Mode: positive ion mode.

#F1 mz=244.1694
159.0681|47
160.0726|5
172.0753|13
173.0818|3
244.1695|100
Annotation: [M+H]+ of C16H21NO: HHQ, CCCCCCCc1cc(=O)c2ccccc2[nH]1. Likely class: Quinolines and derivatives. Estimated probability 1.00. RT = 5.4 min.
Chance of each structure for C16H21NO [M+H]+: HHQ, CCCCCCCc1cc(=O)c2ccccc2[nH]1 (100%); something else (0%)
Peak formulas, by exact mass: m/z 159.0681 C10H9NO+•; m/z 172.0753 C11H10NO+ (piece *CCc1cc(=O)c2ccccc2[nH]1); m/z 244.1695 C16H22NO+ precursor

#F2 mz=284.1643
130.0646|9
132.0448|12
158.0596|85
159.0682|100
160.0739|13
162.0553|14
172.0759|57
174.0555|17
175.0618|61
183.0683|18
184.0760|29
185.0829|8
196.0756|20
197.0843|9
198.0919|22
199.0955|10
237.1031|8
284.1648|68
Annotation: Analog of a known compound (CCCCCC=CCc1c(C)c(O)c2ccccc2[n+]1[O-]); mass difference -2.0157, -H2. Ion C18H22NO2+, neutral C18H21NO2. Reads as two fewer hydrogens (one more ring or double bond). The link is tentative. RT = 5.4 min.
Peak formulas, by exact mass: m/z 130.0646 C9H8N+; m/z 132.0448 C8H6NO+; m/z 158.0596 C10H8NO+; m/z 159.0682 C10H9NO+•; m/z 162.0553 C9H8NO2+; m/z 172.0759 C11H10NO+; m/z 174.0555 C10H8NO2+; m/z 175.0618 C10H9NO2+•; m/z 183.0683 C12H9NO+•; m/z 184.0760 C12H10NO+; m/z 196.0756 C13H10NO+ (loss of C5H12O); m/z 198.0919 C13H12NO+ (loss of C5H10O); m/z 284.1648 C18H22NO2+ precursor

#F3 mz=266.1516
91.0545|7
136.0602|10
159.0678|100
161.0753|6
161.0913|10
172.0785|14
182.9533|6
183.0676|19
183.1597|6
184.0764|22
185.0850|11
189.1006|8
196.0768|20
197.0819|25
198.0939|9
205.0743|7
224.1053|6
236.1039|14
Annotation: Likely formula C16H21NO ([M+Na]+, ion C16H21NNaO+). This ion alone may not settle the call. Estimated probability 0.90. RT = 5.4 min.
Peak formulas, by exact mass: m/z 91.0545 C7H7+; m/z 159.0678 C10H9NO+•; m/z 236.1039 C14H15NNaO+ (loss of C2H6)

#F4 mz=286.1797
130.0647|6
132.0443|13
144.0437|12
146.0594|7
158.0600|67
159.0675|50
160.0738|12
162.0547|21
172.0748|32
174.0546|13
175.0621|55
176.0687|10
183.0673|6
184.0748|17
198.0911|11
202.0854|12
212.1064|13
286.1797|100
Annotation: The ion is C18H24NO2+. Likely class: Quinolines and derivatives. Estimated probability 1.00. RT = 5.8 min.
Peak formulas, by exact mass: m/z 130.0647 C9H8N+; m/z 132.0443 C8H6NO+; m/z 144.0437 C9H6NO+; m/z 146.0594 C9H8NO+; m/z 158.0600 C10H8NO+; m/z 159.0675 C10H9NO+•; m/z 162.0547 C9H8NO2+; m/z 172.0748 C11H10NO+; m/z 174.0546 C10H8NO2+; m/z 175.0621 C10H9NO2+•; m/z 184.0748 C12H10NO+; m/z 198.0911 C13H12NO+ (loss of C5H12O); m/z 202.0854 C12H12NO2+ (loss of C6H12); m/z 212.1064 C14H14NO+ (loss of C4H10O); m/z 286.1797 C18H24NO2+ precursor

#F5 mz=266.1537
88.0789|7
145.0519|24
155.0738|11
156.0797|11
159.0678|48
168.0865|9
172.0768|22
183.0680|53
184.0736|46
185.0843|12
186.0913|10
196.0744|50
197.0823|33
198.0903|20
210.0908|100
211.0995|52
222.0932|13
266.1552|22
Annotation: Level 4: C18H20NO+. RT = 5.8 min.
Peak formulas, by exact mass: m/z 145.0519 C9H7NO+•; m/z 156.0797 C11H10N+; m/z 159.0678 C10H9NO+•; m/z 183.0680 C12H9NO+•; m/z 186.0913 C12H12NO+ (loss of C6H8); m/z 196.0744 C13H10NO+ (loss of C5H10); m/z 197.0823 C13H11NO+•; m/z 198.0903 C13H12NO+ (loss of C5H8); m/z 210.0908 C14H12NO+ (loss of C4H8); m/z 211.0995 C14H13NO+•; m/z 266.1552 C18H20NO+ precursor

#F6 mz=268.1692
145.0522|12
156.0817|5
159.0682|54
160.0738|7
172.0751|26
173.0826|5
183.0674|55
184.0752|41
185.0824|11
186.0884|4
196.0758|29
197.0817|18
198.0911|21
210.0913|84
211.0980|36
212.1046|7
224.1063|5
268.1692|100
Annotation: C18H22NO+ fits the precursor and fragments; [M+H]+ of C18H21NO. Structure not assigned. RT = 5.8 min.
Peak formulas, by exact mass: m/z 145.0522 C9H7NO+•; m/z 159.0682 C10H9NO+•; m/z 172.0751 C11H10NO+ (loss of C7H12); m/z 183.0674 C12H9NO+•; m/z 184.0752 C12H10NO+ (loss of C6H12); m/z 185.0824 C12H11NO+•; m/z 196.0758 C13H10NO+ (loss of C5H12); m/z 198.0911 C13H12NO+ (loss of C5H10); m/z 210.0913 C14H12NO+ (loss of C4H10); m/z 211.0980 C14H13NO+•; m/z 224.1063 C15H14NO+ (loss of C3H8); m/z 268.1692 C18H22NO+ precursor

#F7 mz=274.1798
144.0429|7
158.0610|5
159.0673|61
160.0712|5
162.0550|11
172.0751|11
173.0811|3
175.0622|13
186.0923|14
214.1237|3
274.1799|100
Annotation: Likely formula C17H23NO2 ([M+H]+, ion C17H24NO2+). Likely class: Quinolines and derivatives. Estimated probability 0.99. RT = 5.8 min.
Chance of each structure for C17H23NO2 [M+H]+: 2-n-octyl-4-hydroxyquinoline N-oxide, CCCCCCCCc1cc(O)c2ccccc2[n+]1[O-] (48%); 2-heptyl-1-methoxy-4(1H)-quinolinone, CCCCCCCc1cc(=O)c2ccccc2n1OC (5%); something else (47%)
Peak formulas, by exact mass: m/z 159.0673 C10H9NO+•; m/z 162.0550 C9H8NO2+; m/z 172.0751 C11H10NO+; m/z 175.0622 C10H9NO2+•; m/z 274.1799 C17H24NO2+ precursor

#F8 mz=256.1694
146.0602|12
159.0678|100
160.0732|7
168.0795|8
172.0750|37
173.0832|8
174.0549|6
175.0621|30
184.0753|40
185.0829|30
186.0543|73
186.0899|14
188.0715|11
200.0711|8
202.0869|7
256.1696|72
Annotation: Unassigned. RT = 5.9 min

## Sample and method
Source: Pseudomonas aeruginosa
Instrument: impact
Sample metadata: setting: static 24-well plate, 37 C; strain: PAO1; medium: Winstanley artificial sputum medium; time: 72 h; porcine gastric mucin % w/v: 0.5
Title: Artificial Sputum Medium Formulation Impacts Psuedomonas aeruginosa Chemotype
Tags: artificial sputum medium, ASM, Biofilm
